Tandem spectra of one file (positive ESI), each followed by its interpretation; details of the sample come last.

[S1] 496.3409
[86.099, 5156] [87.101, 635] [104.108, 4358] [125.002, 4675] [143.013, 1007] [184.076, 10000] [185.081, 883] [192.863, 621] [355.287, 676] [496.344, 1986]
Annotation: Ion formula C24H51NO7P+; adduct and structure open. Likely class: Glycerophospholipids. RT 8.8 min.
Annotated peaks: 104.108 C5H14NO+ | 184.076 C12H10NO+ | 355.287 C21H39O4+ (C3H12NO3P lost) | 496.344 C24H51NO7P+ precursor

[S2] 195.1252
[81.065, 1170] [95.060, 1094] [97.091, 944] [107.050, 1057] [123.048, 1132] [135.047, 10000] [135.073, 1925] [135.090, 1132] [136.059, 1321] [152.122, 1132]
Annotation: No annotation. RT 7.9 min.

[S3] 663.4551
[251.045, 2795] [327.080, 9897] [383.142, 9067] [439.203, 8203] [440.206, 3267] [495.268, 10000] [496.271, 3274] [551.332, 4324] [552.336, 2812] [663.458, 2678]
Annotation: Formula C42H63O4P, ion [M+H]+. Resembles Tris(2,4-di-tert-butylphenyl)phosphate (CC(C)(C)c1ccc(OP(=O)(Oc2ccc(C(C)(C)C)cc2C(C)(C)C)Oc2ccc(C(C)(C)C)cc2C(C)(C)C)c(C(C)(C)C)c1) but not peak for peak; possibly an isomer. RT 7.1 min.
Annotated peaks: 383.142 C22H24O4P+ | 439.203 C26H32O4P+ | 495.268 C30H40O4P+ (C12H24 lost) | 551.332 C34H48O4P+ (C8H16 lost) | 663.458 C42H64O4P+ precursor

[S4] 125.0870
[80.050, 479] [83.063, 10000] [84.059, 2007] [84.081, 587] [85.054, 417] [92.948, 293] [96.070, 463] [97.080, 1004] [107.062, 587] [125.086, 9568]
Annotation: No annotation. RT 8.5 min.

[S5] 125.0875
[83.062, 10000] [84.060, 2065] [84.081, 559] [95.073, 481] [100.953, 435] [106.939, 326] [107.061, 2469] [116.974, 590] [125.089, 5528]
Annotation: Unassigned. RT 7.4 min.

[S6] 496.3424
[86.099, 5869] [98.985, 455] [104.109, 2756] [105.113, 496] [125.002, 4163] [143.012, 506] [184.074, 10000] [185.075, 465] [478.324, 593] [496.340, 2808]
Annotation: Ion formula C24H51NO7P+; adduct and structure open. Likely class: Glycerophospholipids. RT 8.8 min.
Annotated peaks: 98.985 H4O4P+ | 104.109 C5H14NO+ | 496.340 C24H51NO7P+ precursor

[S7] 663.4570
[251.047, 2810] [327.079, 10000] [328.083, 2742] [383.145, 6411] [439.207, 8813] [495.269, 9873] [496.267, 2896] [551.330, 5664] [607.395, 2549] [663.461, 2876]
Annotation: Tentative: Tris(2,4-di-tert-butylphenyl)phosphate (C42H63O4P, [M+H]+), CC(C)(C)c1ccc(OP(=O)(Oc2ccc(C(C)(C)C)cc2C(C)(C)C)Oc2ccc(C(C)(C)C)cc2C(C)(C)C)c(C(C)(C)C)c1, or a close isomer. RT 7.1 min.
Annotated peaks: 383.145 C22H24O4P+ | 439.207 C26H32O4P+ | 495.269 C30H40O4P+ (C12H24 lost) | 551.330 C34H48O4P+ (C8H16 lost) | 607.395 C38H56O4P+ (C4H8 lost) | 663.461 C42H64O4P+ precursor

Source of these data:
The study covers: Mus musculus, Trypanosoma cruzi
Acquired on: maXis
Preparation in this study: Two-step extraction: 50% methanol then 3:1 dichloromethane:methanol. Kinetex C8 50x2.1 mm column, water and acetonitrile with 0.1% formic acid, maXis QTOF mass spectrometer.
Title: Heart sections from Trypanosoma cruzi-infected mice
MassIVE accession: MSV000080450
